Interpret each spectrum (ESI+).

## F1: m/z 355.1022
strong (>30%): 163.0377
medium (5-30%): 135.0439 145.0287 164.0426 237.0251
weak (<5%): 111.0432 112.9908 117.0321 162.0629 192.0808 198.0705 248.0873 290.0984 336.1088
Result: The ion is C16H19O9+. (p = 0.99). RT = 2.0 min.
Fragment ions: m/z 237.0251 C7H9O9+ (C9H10 lost) | m/z 163.0377 C9H7O3+ (C7H12O6 lost) | m/z 145.0287 C9H5O2+ | m/z 135.0439 C8H7O2+ | m/z 111.0432 C6H7O2+

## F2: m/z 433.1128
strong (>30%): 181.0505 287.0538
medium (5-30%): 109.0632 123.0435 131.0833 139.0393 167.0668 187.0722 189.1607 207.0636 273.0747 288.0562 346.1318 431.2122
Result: The ion is C21H21O10+. Class: Flavonoids. (p = 0.99). RT = 3.0 min.
Fragment ions: m/z 287.0538 C15H11O6+ (C6H10O4 lost) | m/z 273.0747 C15H13O5+ (C6H8O5 lost) | m/z 207.0636 C11H11O4+ | m/z 139.0393 C7H7O3+ | m/z 123.0435 C7H7O2+

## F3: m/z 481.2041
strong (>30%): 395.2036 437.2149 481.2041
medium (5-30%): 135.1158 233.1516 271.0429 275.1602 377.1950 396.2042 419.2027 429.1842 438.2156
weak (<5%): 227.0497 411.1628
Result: C22H34NaO10+; most likely C22H34O10 as [M+Na]+. No structure assigned. (p = 0.92). RT = 3.6 min.
Fragment ions: m/z 481.2041 C22H34NaO10+ precursor | m/z 437.2149 C21H34NaO8+ (CO2 lost) | m/z 419.2027 C21H32NaO7+ (CH2O3 lost) | m/z 395.2036 C19H32NaO7+ (C3H2O3 lost) | m/z 275.1602 C15H24NaO3+ | m/z 233.1516 C13H22NaO2+ | m/z 135.1158 C10H15+

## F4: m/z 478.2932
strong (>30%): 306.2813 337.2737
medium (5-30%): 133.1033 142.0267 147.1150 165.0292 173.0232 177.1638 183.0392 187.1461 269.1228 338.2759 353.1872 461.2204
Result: [M+H]+ of LPE 18:2, C23H44NO7P (rule-based lipid annotation). RT = 5.8 min.
Fragment ions: m/z 337.2737 C21H37O3+ (C2H8NO4P lost) | m/z 177.1638 C13H21+ | m/z 142.0267 C2H9NO4P+

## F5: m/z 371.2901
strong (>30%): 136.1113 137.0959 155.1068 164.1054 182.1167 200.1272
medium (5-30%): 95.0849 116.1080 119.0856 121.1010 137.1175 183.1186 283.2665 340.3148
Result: The ion is C20H39N2O4+. Class: Fatty Acyls. (p = 1.00). RT = 6.9 min.
Fragment ions: m/z 200.1272 C10H18NO3+ (C10H21NO lost) | m/z 182.1167 C10H16NO2+ (C10H23NO2 lost) | m/z 155.1068 C9H15O2+ | m/z 137.0959 C9H13O+ | m/z 136.1113 C9H14N+ | m/z 121.1010 C9H13+ | m/z 119.0856 C9H11+ | m/z 95.0849 C7H11+

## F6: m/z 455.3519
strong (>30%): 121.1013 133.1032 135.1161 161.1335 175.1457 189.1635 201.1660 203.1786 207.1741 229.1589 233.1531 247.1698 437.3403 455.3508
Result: The ion is C30H47O3+. (p = 1.00). RT = 7.0 min.
Fragment ions: m/z 455.3508 C30H47O3+ precursor | m/z 437.3403 C30H45O2+ (H2O lost) | m/z 247.1698 C16H23O2+ | m/z 233.1531 C15H21O2+ | m/z 229.1589 C16H21O+ | m/z 207.1741 C14H23O+ | m/z 203.1786 C15H23+ | m/z 189.1635 C14H21+ | m/z 135.1161 C10H15+ | m/z 121.1013 C9H13+
Structure candidates for C30H46O3 [M+H]+, most likely first: 8% 3-Hydroxy-11-ursen-28,13-olide, CC1CCC23CCC4(C)C5(C)CCC6C(C)(C)C(O)CCC6(C)C5C=CC4(OC2=O)C3C1C | 3% Abruslactone A, CC12CC(OC1=O)C1(C)CCC3(C)C(=CCC4C5(C)CCC(O)C(C)(C)C5CCC43C)C1C2 | 89% not listed

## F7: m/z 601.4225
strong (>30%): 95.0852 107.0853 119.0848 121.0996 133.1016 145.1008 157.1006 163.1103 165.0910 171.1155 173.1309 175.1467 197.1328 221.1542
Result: The ion is C40H57O4+. Class: Prenol lipids. (p = 1.00). RT = 7.5 min.
Fragment ions: m/z 221.1542 C14H21O2+ | m/z 197.1328 C15H17+ | m/z 171.1155 C13H15+ | m/z 165.0910 C10H13O2+ | m/z 157.1006 C12H13+ | m/z 145.1008 C11H13+ | m/z 133.1016 C10H13+ | m/z 119.0848 C9H11+ | m/z 107.0853 C8H11+ | m/z 95.0852 C7H11+

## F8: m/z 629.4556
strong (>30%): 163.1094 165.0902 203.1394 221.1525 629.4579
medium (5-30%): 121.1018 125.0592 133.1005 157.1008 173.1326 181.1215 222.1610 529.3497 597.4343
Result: The ion is C42H61O4+. (p = 0.93). RT = 7.7 min.
Fragment ions: m/z 629.4579 C42H61O4+ precursor | m/z 222.1610 C14H22O2+• | m/z 221.1525 C14H21O2+ | m/z 181.1215 C11H17O2+ | m/z 173.1326 C13H17+ | m/z 165.0902 C10H13O2+ | m/z 157.1008 C12H13+ | m/z 133.1005 C10H13+ | m/z 125.0592 C7H9O2+ | m/z 121.1018 C9H13+

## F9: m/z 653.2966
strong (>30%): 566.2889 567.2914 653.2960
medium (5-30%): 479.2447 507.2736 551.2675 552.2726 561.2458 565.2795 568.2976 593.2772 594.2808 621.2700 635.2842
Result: C37H41N4O7+; most likely C37H40N4O7 as [M+H]+. No structure assigned. (p = 0.95). RT = 8.2 min.
Fragment ions: m/z 653.2960 C37H41N4O7+ precursor | m/z 635.2842 C37H39N4O6+ (H2O lost) | m/z 621.2700 C36H37N4O6+ (CH4O lost) | m/z 593.2772 C35H37N4O5+ (C2H4O2 lost) | m/z 565.2795 C34H37N4O4+ (C3H4O3 lost) | m/z 551.2675 C33H35N4O4+ (C4H6O3 lost)
Structure candidates for C37H40N4O7 [M+H]+, most likely first: 15% C=Cc1c(C)c2cc3nc(c4c5nc(cc6[nH]c(cc1[nH]2)c(C)c6CC)C(C)=C5C(=O)OC4(OC)C(=O)OC)C(CCC(=O)OC)C3C | 5% C=Cc1c(C)c2cc3nc(c(C(=O)C(=O)OC)c4nc(cc5[nH]c(cc1[nH]2)c(C)c5CC)C(C)=C4C(=O)OC)C(CCC(=O)OC)C3C (in silico) | 80% not listed

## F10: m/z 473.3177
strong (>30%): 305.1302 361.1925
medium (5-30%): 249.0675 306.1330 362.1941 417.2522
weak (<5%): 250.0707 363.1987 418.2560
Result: C29H46O3P+; most likely C29H45O3P as [M+H]+. No structure assigned. Class: Benzene and substituted derivatives. (p = 0.94). RT = 8.5 min.
Fragment ions: m/z 417.2522 C25H38O3P+ (C4H8 lost) | m/z 361.1925 C21H30O3P+ (C8H16 lost) | m/z 305.1302 C17H22O3P+ (C12H24 lost) | m/z 249.0675 C13H14O3P+
Structure candidates for C29H45O3P [M+H]+, most likely first: 25% CC(C)(C)c1ccc(OP(C)(=O)Oc2ccc(C(C)(C)C)cc2C(C)(C)C)c(C(C)(C)C)c1 | 14% bis(2,4-ditert-butylphenyl) methyl phosphite, COP(Oc1ccc(C(C)(C)C)cc1C(C)(C)C)Oc1ccc(C(C)(C)C)cc1C(C)(C)C | 11% Cc1cc(C(C)(C)C)c(OP(O)Oc2ccc(C(C)(C)C)cc2C(C)(C)C)c(C(C)(C)C)c1 | 50% not listed

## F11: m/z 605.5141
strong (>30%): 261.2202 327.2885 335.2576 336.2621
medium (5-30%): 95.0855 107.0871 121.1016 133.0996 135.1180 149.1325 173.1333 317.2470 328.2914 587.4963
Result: C38H69O5+; most likely C38H68O5 as [M+H]+. No structure assigned. (p = 0.97). RT = 9.1 min.
Fragment ions: m/z 335.2576 C21H35O3+ | m/z 327.2885 C20H39O3+ | m/z 317.2470 C21H33O2+ | m/z 261.2202 C18H29O+ | m/z 173.1333 C13H17+ | m/z 149.1325 C11H17+ | m/z 121.1016 C9H13+ | m/z 95.0855 C7H11+

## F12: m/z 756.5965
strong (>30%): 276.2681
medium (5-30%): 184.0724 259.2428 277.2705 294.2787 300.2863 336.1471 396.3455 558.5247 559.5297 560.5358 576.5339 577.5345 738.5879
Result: C43H82NO9+; most likely C43H81NO9 as [M+H]+. No structure assigned. Class: Sphingolipids. (p = 0.98). RT = 9.3 min.
Fragment ions: m/z 738.5879 C43H80NO8+ (H2O lost) | m/z 576.5339 C37H70NO3+ (C6H12O6 lost) | m/z 560.5358 C37H70NO2+ (C6H12O7 lost) | m/z 558.5247 C37H68NO2+ (C6H14O7 lost) | m/z 396.3455 C24H46NO3+ | m/z 294.2787 C19H36NO+ | m/z 276.2681 C19H34N+ | m/z 259.2428 C19H31+

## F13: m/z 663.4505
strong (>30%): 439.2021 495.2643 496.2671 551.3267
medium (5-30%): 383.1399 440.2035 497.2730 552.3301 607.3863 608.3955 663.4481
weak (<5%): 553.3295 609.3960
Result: Putatively Tris(2,4-di-tert-butylphenyl)phosphate (C42H63O4P, [M+H]+): CC(C)(C)c1ccc(OP(=O)(Oc2ccc(C(C)(C)C)cc2C(C)(C)C)Oc2ccc(C(C)(C)C)cc2C(C)(C)C)c(C(C)(C)C)c1. RT = 10.3 min.
Fragment ions: m/z 663.4481 C42H64O4P+ precursor | m/z 551.3267 C34H48O4P+ (C8H16 lost) | m/z 495.2643 C30H40O4P+ (C12H24 lost) | m/z 439.2021 C26H32O4P+ | m/z 383.1399 C22H24O4P+

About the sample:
Species: Acer (maple)
MS platform: maXis
Method: maXis Q-TOF, C18, positive ESI
Material: maple leaves
Extract: DCM:MeOH 2:1
Dataset: 3DAtta texana fungus garden
